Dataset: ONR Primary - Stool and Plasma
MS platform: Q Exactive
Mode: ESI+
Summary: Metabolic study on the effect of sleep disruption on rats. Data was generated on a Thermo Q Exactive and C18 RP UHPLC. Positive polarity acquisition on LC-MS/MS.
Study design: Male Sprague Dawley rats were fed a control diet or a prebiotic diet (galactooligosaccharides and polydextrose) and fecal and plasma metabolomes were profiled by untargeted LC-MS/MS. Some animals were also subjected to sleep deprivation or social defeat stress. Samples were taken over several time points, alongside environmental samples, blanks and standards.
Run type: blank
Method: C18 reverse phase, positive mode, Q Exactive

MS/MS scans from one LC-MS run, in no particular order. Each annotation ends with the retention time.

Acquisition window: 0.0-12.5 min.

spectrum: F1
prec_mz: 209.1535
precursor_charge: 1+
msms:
  - [67.0549, 742, "C5H7+"]
  - [69.0705, 97, "C5H9+"]
  - [79.0548, 154, "C6H7+"]
  - [81.0705, 1000, "C6H9+"]
  - [93.0704, 295, "C7H9+"]
  - [95.0860, 928, "C7H11+"]
  - [107.0860, 339, "C8H11+"]
  - [109.1014, 180, "C8H13+"]
  - [111.0442, 93, "C6H7O2+"]
  - [121.1016, 102, "C9H13+"]
  - [131.0854, 211, "C10H11+"]
  - [135.1164, 97, "C10H15+"]
  - [145.1015, 141, "C11H13+"]
  - [149.1325, 255, "C11H17+"]
  - [163.1118, 101, "C11H15O+"]
  - [173.1329, 278, "C13H17+"]
  - [191.1431, 150, "C13H19O+"]
  - [209.1529, 303, "precursor"]
Call: The ion is C13H21O2+. RT = 6.3 min

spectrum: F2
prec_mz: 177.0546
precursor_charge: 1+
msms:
  - [79.0548, 111, "C6H7+"]
  - [81.0705, 113]
  - [91.0546, 166, "C7H7+"]
  - [93.0704, 262, "C7H9+"]
  - [95.0861, 88]
  - [107.0856, 102]
  - [117.0336, 325, "C8H5O+"]
  - [117.0702, 127]
  - [119.0494, 103, "C8H7O+"]
  - [121.0650, 86, "C8H9O+"]
  - [121.1012, 195]
  - [131.0856, 254]
  - [133.1012, 129]
  - [145.0284, 1000, "C9H5O2+"]
  - [149.0598, 214, "C9H9O2+"]
  - [149.0959, 104]
  - [159.1175, 104]
  - [177.0549, 482, "precursor"]
Call: Likely formula C10H8O3 ([M+H]+, ion C10H9O3+). RT = 5.6 min

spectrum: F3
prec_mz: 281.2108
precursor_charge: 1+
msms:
  - [67.0549, 229, "C5H7+"]
  - [69.0705, 92, "C5H9+"]
  - [71.0862, 356, "C5H11+"]
  - [79.0548, 129, "C6H7+"]
  - [81.0341, 77, "C5H5O+"]
  - [81.0704, 216, "C6H9+"]
  - [83.0860, 88, "C6H11+"]
  - [93.0703, 156, "C7H9+"]
  - [95.0495, 150, "C6H7O+"]
  - [95.0860, 195, "C7H11+"]
  - [99.0808, 300, "C6H11O+"]
  - [107.0859, 112, "C8H11+"]
  - [109.1014, 207, "C8H13+"]
  - [137.0959, 178, "C9H13O+"]
  - [151.1116, 406, "C10H15O+"]
  - [165.1275, 76, "C11H17O+"]
  - [263.2002, 620, "C17H27O2+"]
  - [281.2109, 1000, "precursor"]
Call: Likely formula C17H28O3 ([M+H]+, ion C17H29O3+). RT = 5.6 min.
Possible structures for C17H28O3 [M+H]+ (probability): 5-Pentyl-2-furanoctanoic acid, CCCCCc1ccc(CCCCCCCC(=O)O)o1, p=0.34 | not listed, p=0.66

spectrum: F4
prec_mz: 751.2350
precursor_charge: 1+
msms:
  - [59.8894, 34]
  - [80.9047, 44]
  - [103.0547, 103, "C8H7+"]
  - [105.0702, 48, "C8H9+"]
  - [131.0492, 1000, "C9H7O+"]
  - [132.0528, 60]
  - [145.0282, 121, "C9H5O2+"]
  - [147.0438, 109, "C9H7O2+"]
  - [150.0972, 53]
  - [161.0597, 228, "C10H9O2+"]
  - [163.0755, 294, "C10H11O2+"]
  - [170.8561, 42]
  - [177.0547, 501, "C10H9O3+"]
  - [179.0706, 89, "C10H11O3+"]
  - [185.0576, 161, "C10H10NaO2+"]
  - [201.0522, 79, "C10H10NaO3+"]
  - [296.9088, 46]
  - [395.1140, 50, "C22H19O7+"]
Call: Likely formula C40H40O13 ([M+Na]+, ion C40H40NaO13+). RT = 5.6 min.
Possible structures for C40H40O13 [M+Na]+ (probability): COc1cc(C=CC(=O)OCC=Cc2ccc(OC(COC(=O)C=Cc3ccc(O)c(OC)c3)C(O)c3ccc(O)c(OC)c3)c(OC)c2)ccc1O (in silico), p=0.19 | not listed, p=0.81

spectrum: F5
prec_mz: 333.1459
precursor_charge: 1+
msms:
  - [95.0860, 18, "C7H11+"]
  - [107.0859, 10, "C8H11+"]
  - [109.1015, 16, "C8H13+"]
  - [121.1011, 10, "C9H13+"]
  - [147.1165, 13, "C11H15+"]
  - [149.1324, 11, "C11H17+"]
  - [161.0963, 13, "C11H13O+"]
  - [171.1169, 12, "C13H15+"]
  - [173.1332, 13, "C13H17+"]
  - [199.1482, 15, "C15H19+"]
  - [251.1800, 13]
  - [269.1894, 36]
  - [287.2000, 50]
  - [305.1508, 244, "C19H22NaO2+"]
  - [306.1546, 27]
  - [315.1943, 40]
  - [331.1355, 15]
  - [333.1459, 1000, "precursor"]
Call: The ion is C20H22NaO3+. Another ion of the same compound would help confirm this. RT = 6.3 min

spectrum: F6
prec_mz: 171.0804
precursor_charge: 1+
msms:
  - [55.0550, 18, "C4H7+"]
  - [69.0706, 7]
  - [72.0451, 8]
  - [83.0862, 16]
  - [89.0715, 14]
  - [97.1015, 14]
  - [107.0856, 8]
  - [115.0541, 20, "C9H7+"]
  - [128.0621, 138, "C10H8+•"]
  - [129.0701, 63, "C10H9+"]
  - [143.0855, 210, "C11H11+"]
  - [144.0942, 23]
  - [145.0644, 13, "C10H9O+"]
  - [148.9766, 8]
  - [153.0696, 9, "C12H9+"]
  - [156.0932, 21]
  - [157.0645, 23, "C11H9O+"]
  - [171.0803, 1000, "precursor"]
Call: The ion is C12H11O+. RT = 6.0 min

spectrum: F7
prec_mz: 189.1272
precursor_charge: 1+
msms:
  - [55.0549, 65, "C4H7+"]
  - [63.0126, 58]
  - [93.0708, 81, "C7H9+"]
  - [105.0697, 89, "C8H9+"]
  - [107.0862, 77, "C8H11+"]
  - [119.0854, 96, "C9H11+"]
  - [133.1014, 173, "C10H13+"]
  - [143.0860, 79, "C11H11+"]
  - [147.0697, 123]
  - [147.0804, 786, "C10H11O+"]
  - [147.1172, 106, "C11H15+"]
  - [161.0965, 156, "C11H13O+"]
  - [161.1322, 77, "C12H17+"]
  - [189.1272, 1000, "precursor"]
Call: The ion is C13H17O+. RT = 6.3 min

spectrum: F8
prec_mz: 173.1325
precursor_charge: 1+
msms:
  - [56.9655, 24]
  - [57.0706, 39, "C4H9+"]
  - [67.0550, 49, "C5H7+"]
  - [81.0704, 27]
  - [83.0862, 25]
  - [90.9034, 33]
  - [91.0545, 48, "C7H7+"]
  - [109.1014, 37, "C8H13+"]
  - [117.0704, 67, "C9H9+"]
  - [122.0191, 123]
  - [129.0688, 34]
  - [131.0856, 890, "C10H11+"]
  - [132.0892, 61]
  - [145.1011, 99, "C11H13+"]
  - [149.9401, 113]
  - [150.0141, 219]
  - [158.0724, 82]
  - [173.1324, 1000, "precursor"]
Call: The ion is C13H17+. RT = 6.2 min.
Possible structures (probability): 1,4,4-trimethyl-2,3-dihydronaphthalen-1-ol, CC1(C)CCC(C)(O)c2ccccc21 as [M+H-H2O]+, p=0.17 | 1,1,6-Trimethyl-1,2-dihydronaphthalene, Cc1ccc2c(c1)C=CCC2(C)C as [M+H]+, p=0.06 | 2-(5,6,7,8-tetrahydronaphthalen-2-yl)propan-2-ol, CC(C)(O)c1ccc2c(c1)CCCC2 as [M+H-H2O]+, p=0.05 | not listed, p=0.72

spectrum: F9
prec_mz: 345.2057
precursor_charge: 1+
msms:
  - [57.0707, 22]
  - [81.0703, 22]
  - [105.0701, 24]
  - [107.0860, 21]
  - [135.0808, 19]
  - [147.0810, 18]
  - [187.0754, 77, "C12H11O2+"]
  - [203.1066, 1000, "C13H15O2+"]
  - [204.1099, 73]
  - [215.1064, 81, "C14H15O2+"]
  - [229.1215, 82]
  - [243.1371, 111]
  - [243.1735, 119]
  - [267.1742, 25]
  - [284.0189, 18]
  - [285.1851, 119, "C19H25O2+"]
  - [313.1070, 19]
  - [345.2054, 853, "precursor"]
Call: Likely formula C21H28O4 ([M+H]+, ion C21H29O4+). Class: Prenol lipids. RT = 5.7 min.
Possible structures for C21H28O4 [M+H]+ (probability): COC(=O)C1(C)CCCC2(C)c3cc(O)c(C(C)C)cc3C(=O)CC12, p=0.13 | COC(=O)C1(C)CCCC2(C)c3cc(OC)c(C(C)=O)cc3CCC12, p=0.10 | COC(=O)C1(C)CCCC2(C)c3ccc(C(C)C)cc3OC(=O)CC12, p=0.05 | not listed, p=0.72

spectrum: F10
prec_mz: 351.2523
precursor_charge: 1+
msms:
  - [67.0549, 338, "C5H7+"]
  - [71.0862, 514, "C5H11+"]
  - [79.0549, 281, "C6H7+"]
  - [81.0705, 418, "C6H9+"]
  - [91.0546, 266, "C7H7+"]
  - [93.0703, 613, "C7H9+"]
  - [95.0859, 449, "C7H11+"]
  - [99.0808, 342, "C6H11O+"]
  - [105.0701, 284, "C8H9+"]
  - [107.0857, 362, "C8H11+"]
  - [119.0856, 272, "C9H11+"]
  - [121.1013, 377, "C9H13+"]
  - [123.0053, 595]
  - [133.1015, 316, "C10H13+"]
  - [135.1168, 436, "C10H15+"]
  - [179.1429, 1000, "C12H19O+"]
  - [277.2155, 298]
  - [351.2530, 673, "precursor"]
Call: The ion is C21H35O4+. RT = 6.0 min

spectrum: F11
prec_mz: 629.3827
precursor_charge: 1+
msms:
  - [145.0648, 13]
  - [147.0802, 14]
  - [187.1116, 625, "C13H15O+"]
  - [188.1150, 36]
  - [199.1113, 35]
  - [213.1278, 15]
  - [227.1432, 26]
  - [269.1895, 59, "C19H25O+"]
  - [315.1951, 1000, "C20H27O3+"]
  - [316.1983, 103]
Call: The ion is C40H53O6+. Class: Prenol lipids. RT = 6.1 min

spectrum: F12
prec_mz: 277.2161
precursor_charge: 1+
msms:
  - [67.0549, 162, "C5H7+"]
  - [69.0706, 97, "C5H9+"]
  - [79.0548, 172, "C6H7+"]
  - [81.0704, 230, "C6H9+"]
  - [91.0547, 97, "C7H7+"]
  - [93.0703, 370, "C7H9+"]
  - [95.0859, 182, "C7H11+"]
  - [105.0702, 115, "C8H9+"]
  - [107.0858, 240, "C8H11+"]
  - [109.1014, 146, "C8H13+"]
  - [119.0858, 174, "C9H11+"]
  - [121.1013, 222, "C9H13+"]
  - [133.1011, 167, "C10H13+"]
  - [135.1169, 213, "C10H15+"]
  - [147.1166, 142, "C11H15+"]
  - [149.1322, 136, "C11H17+"]
  - [259.2055, 110, "C18H27O+"]
  - [277.2159, 1000, "precursor"]
Call: The ion is C18H29O2+. RT = 5.8 min

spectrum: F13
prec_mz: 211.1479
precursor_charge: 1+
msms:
  - [55.0551, 54, "C4H7+"]
  - [56.9656, 65]
  - [79.0551, 58, "C6H7+"]
  - [81.0342, 194]
  - [81.0705, 105, "C6H9+"]
  - [83.0497, 78]
  - [83.0861, 131, "C6H11+"]
  - [91.0546, 80, "C7H7+"]
  - [95.0497, 85]
  - [105.0702, 65, "C8H9+"]
  - [119.0856, 55, "C9H11+"]
  - [155.0854, 1000, "C12H11+"]
  - [157.1011, 69, "C12H13+"]
  - [169.1012, 122, "C13H13+"]
  - [175.1118, 87]
  - [183.1173, 57, "C14H15+"]
  - [193.1218, 122]
  - [211.1484, 375, "precursor"]
Call: The ion is C16H19+. RT = 5.9 min

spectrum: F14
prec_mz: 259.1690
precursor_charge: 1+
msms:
  - [67.0549, 107, "C5H7+"]
  - [81.0704, 667, "C6H9+"]
  - [91.0547, 80, "C7H7+"]
  - [105.0701, 162, "C8H9+"]
  - [117.0702, 70, "C9H9+"]
  - [131.0856, 202, "C10H11+"]
  - [133.1012, 66, "C10H13+"]
  - [143.0856, 76, "C11H11+"]
  - [145.1010, 99, "C11H13+"]
  - [147.1166, 133, "C11H15+"]
  - [157.1011, 319, "C12H13+"]
  - [159.1166, 74, "C12H15+"]
  - [171.1172, 98, "C13H15+"]
  - [185.1322, 70, "C14H17+"]
  - [193.1221, 200, "C12H17O2+"]
  - [213.1635, 957, "C16H21+"]
  - [214.1670, 99]
  - [259.1690, 1000, "precursor"]
Call: The ion is C17H23O2+. RT = 5.9 min.
Possible structures for C17H22O2 [M+H]+ (probability): CC1(C(=O)O)CCCC2(C)c3ccccc3CCC12, p=0.14 | not listed, p=0.86

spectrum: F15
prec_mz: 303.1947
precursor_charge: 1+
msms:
  - [67.0549, 96, "C5H7+"]
  - [81.0705, 113, "C6H9+"]
  - [91.0547, 106, "C7H7+"]
  - [93.0703, 116, "C7H9+"]
  - [99.0809, 93, "C6H11O+"]
  - [107.0859, 132, "C8H11+"]
  - [131.0859, 104, "C10H11+"]
  - [133.1011, 116, "C10H13+"]
  - [145.1012, 134, "C11H13+"]
  - [149.0961, 108, "C10H13O+"]
  - [159.0801, 165, "C11H11O+"]
  - [159.1169, 122, "C12H15+"]
  - [171.1164, 227, "C13H15+"]
  - [201.1273, 374, "C14H17O+"]
  - [243.1735, 208]
  - [256.2141, 116]
  - [285.2210, 142]
  - [303.1949, 1000, "precursor"]
Call: The ion is C19H27O3+. RT = 6.1 min

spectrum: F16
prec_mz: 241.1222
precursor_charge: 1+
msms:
  - [91.0547, 209, "C7H7+"]
  - [103.0544, 37, "C8H7+"]
  - [105.0702, 88, "C8H9+"]
  - [111.0443, 170, "C6H7O2+"]
  - [113.0601, 43, "C6H9O2+"]
  - [115.0545, 51, "C9H7+"]
  - [117.0701, 484, "C9H9+"]
  - [129.0700, 146, "C10H9+"]
  - [137.0598, 55, "C8H9O2+"]
  - [143.0854, 71, "C11H11+"]
  - [149.0593, 46, "C9H9O2+"]
  - [166.0775, 48]
  - [181.1013, 76, "C14H13+"]
  - [194.0724, 60, "C14H10O+•"]
  - [209.0963, 102, "C15H13O+"]
  - [210.1032, 48]
  - [226.0987, 136, "C15H14O2+•"]
  - [241.1221, 1000, "precursor"]
Call: The ion is C16H17O2+. RT = 6.5 min

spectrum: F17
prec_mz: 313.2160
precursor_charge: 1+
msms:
  - [95.0860, 52, "C7H11+"]
  - [119.0855, 44, "C9H11+"]
  - [121.1014, 64, "C9H13+"]
  - [131.0854, 28]
  - [145.1011, 822, "C11H13+"]
  - [146.1043, 47]
  - [147.1167, 71, "C11H15+"]
  - [157.1010, 35, "C12H13+"]
  - [159.0804, 26]
  - [159.1167, 54, "C12H15+"]
  - [171.1168, 87, "C13H15+"]
  - [185.0959, 85, "C13H13O+"]
  - [197.1325, 38, "C15H17+"]
  - [211.1478, 41, "C16H19+"]
  - [238.1715, 34]
  - [253.1948, 192, "C19H25+"]
  - [267.1740, 27]
  - [313.2152, 1000, "precursor"]
Call: The ion is C21H29O2+. RT = 6.3 min

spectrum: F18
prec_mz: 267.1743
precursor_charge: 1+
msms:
  - [71.0862, 212, "C5H11+"]
  - [79.0195, 36]
  - [81.0706, 64, "C6H9+"]
  - [93.0705, 41, "C7H9+"]
  - [95.0860, 61, "C7H11+"]
  - [99.0809, 141, "C6H11O+"]
  - [106.0734, 40]
  - [109.1014, 46, "C8H13+"]
  - [151.1118, 109, "C10H15O+"]
  - [169.1221, 74]
  - [207.1162, 53, "C16H15+"]
  - [211.0515, 44]
  - [224.1200, 193, "C16H16O+•"]
  - [225.1272, 712, "C16H17O+"]
  - [252.1513, 53]
  - [267.1745, 1000, "precursor"]
Call: The ion is C19H23O+. RT = 6.3 min

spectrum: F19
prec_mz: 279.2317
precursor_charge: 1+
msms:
  - [67.0549, 740, "C5H7+"]
  - [69.0705, 118, "C5H9+"]
  - [79.0548, 90, "C6H7+"]
  - [81.0704, 1000, "C6H9+"]
  - [83.0861, 78, "C6H11+"]
  - [93.0703, 188, "C7H9+"]
  - [95.0860, 937, "C7H11+"]
  - [107.0859, 182, "C8H11+"]
  - [109.1014, 403, "C8H13+"]
  - [121.1013, 174, "C9H13+"]
  - [123.1169, 253, "C9H15+"]
  - [131.0856, 88, "C10H11+"]
  - [135.1168, 132, "C10H15+"]
  - [137.1324, 166, "C10H17+"]
  - [149.0960, 97, "C10H13O+"]
  - [149.1324, 72, "C11H17+"]
  - [173.1326, 113]
  - [279.2315, 366, "precursor"]
Call: The ion is C18H31O2+. Class: Fatty Acyls. RT = 6.3 min

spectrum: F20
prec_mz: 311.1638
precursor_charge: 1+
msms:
  - [125.0597, 15]
  - [195.1167, 92, "C15H15+"]
  - [208.0875, 33]
  - [222.1037, 153, "C16H14O+•"]
  - [223.1115, 534, "C16H15O+"]
  - [224.1159, 64]
  - [225.1270, 125, "C16H17O+"]
  - [237.1638, 32]
  - [241.1222, 31]
  - [250.1349, 51]
  - [265.1584, 935, "C19H21O+"]
  - [266.1617, 89]
  - [267.1740, 202, "C19H23O+"]
  - [268.1775, 20]
  - [283.1689, 1000, "C19H23O2+"]
  - [284.1722, 104]
  - [293.2115, 26]
  - [311.1640, 304, "precursor"]
Call: The ion is C20H23O3+. RT = 6.3 min

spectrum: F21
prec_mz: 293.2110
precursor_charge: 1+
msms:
  - [67.0549, 125, "C5H7+"]
  - [71.0861, 120, "C5H11+"]
  - [81.0704, 133, "C6H9+"]
  - [93.0702, 117, "C7H9+"]
  - [95.0495, 463, "C6H7O+"]
  - [95.0860, 229, "C7H11+"]
  - [99.0808, 115, "C6H11O+"]
  - [119.0856, 126, "C9H11+"]
  - [133.1011, 110, "C10H13+"]
  - [137.0961, 114, "C9H13O+"]
  - [149.0961, 112, "C10H13O+"]
  - [151.1117, 763, "C10H15O+"]
  - [155.1066, 170, "C9H15O2+"]
  - [163.1115, 183, "C11H15O+"]
  - [177.1270, 119, "C12H17O+"]
  - [223.1328, 182, "C13H19O3+"]
  - [275.2003, 196, "C18H27O2+"]
  - [293.2106, 1000, "precursor"]
Call: The ion is C18H29O3+. RT = 5.8 min

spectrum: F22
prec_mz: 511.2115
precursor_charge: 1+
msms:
  - [107.0494, 1000, "C7H7O+"]
  - [151.0747, 87, "C9H11O2+"]
  - [189.1154, 65]
  - [190.8360, 59]
  - [199.0748, 279, "C13H11O2+"]
  - [243.1011, 176, "C15H15O3+"]
  - [267.1008, 451]
  - [279.1008, 81]
  - [311.1273, 340]
  - [323.0685, 83]
  - [372.2122, 77]
  - [405.1689, 427]
  - [406.1750, 80]
  - [406.8712, 64]
  - [417.1704, 256, "C26H25O5+"]
Call: Likely formula C32H30O6 ([M+H]+, ion C32H31O6+). RT = 5.9 min.
Possible structures for C32H30O6 [M+H]+ (probability): COc1cc(OC)c2c(c1)C1C(c3ccc(O)cc3)c3c(OC)cc(OC)cc3C1C2c1ccc(O)cc1, p=0.23 | COc1cc(OC)c2c(c1)C1c3c(OC)cc(OC)cc3C(C2c2ccc(O)cc2)C1c1ccc(O)cc1, p=0.11 | not listed, p=0.66

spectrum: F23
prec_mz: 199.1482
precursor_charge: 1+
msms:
  - [55.0550, 94, "C4H7+"]
  - [56.9655, 55]
  - [65.9166, 38]
  - [67.0550, 51, "C5H7+"]
  - [69.0704, 60, "C5H9+"]
  - [74.0970, 81]
  - [83.0861, 72, "C6H11+"]
  - [91.0549, 104, "C7H7+"]
  - [93.0705, 45, "C7H9+"]
  - [95.0860, 54, "C7H11+"]
  - [129.0702, 169, "C10H9+"]
  - [143.0854, 384, "C11H11+"]
  - [157.1011, 329, "C12H13+"]
  - [185.1009, 60]
  - [196.0933, 53]
  - [199.1482, 1000, "precursor"]
Call: The ion is C15H19+. RT = 5.7 min

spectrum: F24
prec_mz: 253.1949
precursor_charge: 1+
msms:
  - [81.0704, 44, "C6H9+"]
  - [91.0545, 35, "C7H7+"]
  - [95.0860, 78, "C7H11+"]
  - [117.0701, 74, "C9H9+"]
  - [131.0854, 49, "C10H11+"]
  - [133.1013, 54, "C10H13+"]
  - [141.0697, 39, "C11H9+"]
  - [155.0854, 436, "C12H11+"]
  - [159.1169, 172, "C12H15+"]
  - [169.1014, 140, "C13H13+"]
  - [171.1167, 81, "C13H15+"]
  - [173.1319, 51, "C13H17+"]
  - [183.1169, 133, "C14H15+"]
  - [197.1324, 291, "C15H17+"]
  - [210.1403, 43]
  - [211.1481, 447, "C16H19+"]
  - [212.1504, 36]
  - [253.1948, 1000, "precursor"]
Call: The ion is C19H25+. RT = 5.7 min

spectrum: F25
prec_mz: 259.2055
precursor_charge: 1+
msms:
  - [57.0707, 315, "C4H9+"]
  - [91.0545, 96, "C7H7+"]
  - [105.0703, 253, "C8H9+"]
  - [117.0699, 214, "C9H9+"]
  - [131.0856, 215, "C10H11+"]
  - [133.1012, 88, "C10H13+"]
  - [143.0849, 67, "C11H11+"]
  - [145.1011, 113, "C11H13+"]
  - [157.1010, 136, "C12H13+"]
  - [161.0957, 88, "C11H13O+"]
  - [161.1326, 66, "C12H17+"]
  - [171.1164, 80, "C13H15+"]
  - [175.1111, 78, "C12H15O+"]
  - [185.1326, 108, "C14H17+"]
  - [199.1476, 107, "C15H19+"]
  - [215.1791, 166, "C16H23+"]
  - [241.1945, 289]
  - [259.2053, 1000, "precursor"]
Call: The ion is C18H27O+. RT = 6.2 min

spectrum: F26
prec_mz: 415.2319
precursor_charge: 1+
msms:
  - [55.0550, 255, "C4H7+"]
  - [67.0549, 122, "C5H7+"]
  - [69.0341, 81, "C4H5O+"]
  - [79.0548, 67, "C6H7+"]
  - [81.0704, 72, "C6H9+"]
  - [83.0861, 315, "C6H11+"]
  - [97.1016, 1000, "C7H13+"]
  - [107.0859, 223, "C8H11+"]
  - [119.0857, 115, "C9H11+"]
  - [125.0962, 998, "C8H13O+"]
  - [135.0804, 89, "C9H11O+"]
  - [143.1063, 65, "C8H15O2+"]
  - [153.0913, 73, "C9H13O2+"]
  - [171.1013, 104, "C9H15O3+"]
  - [189.1120, 668, "C9H17O4+"]
  - [227.1274, 346, "C12H19O4+"]
  - [397.2242, 65]
  - [415.2335, 428, "precursor"]
Call: The ion is C21H35O8+. RT = 5.6 min
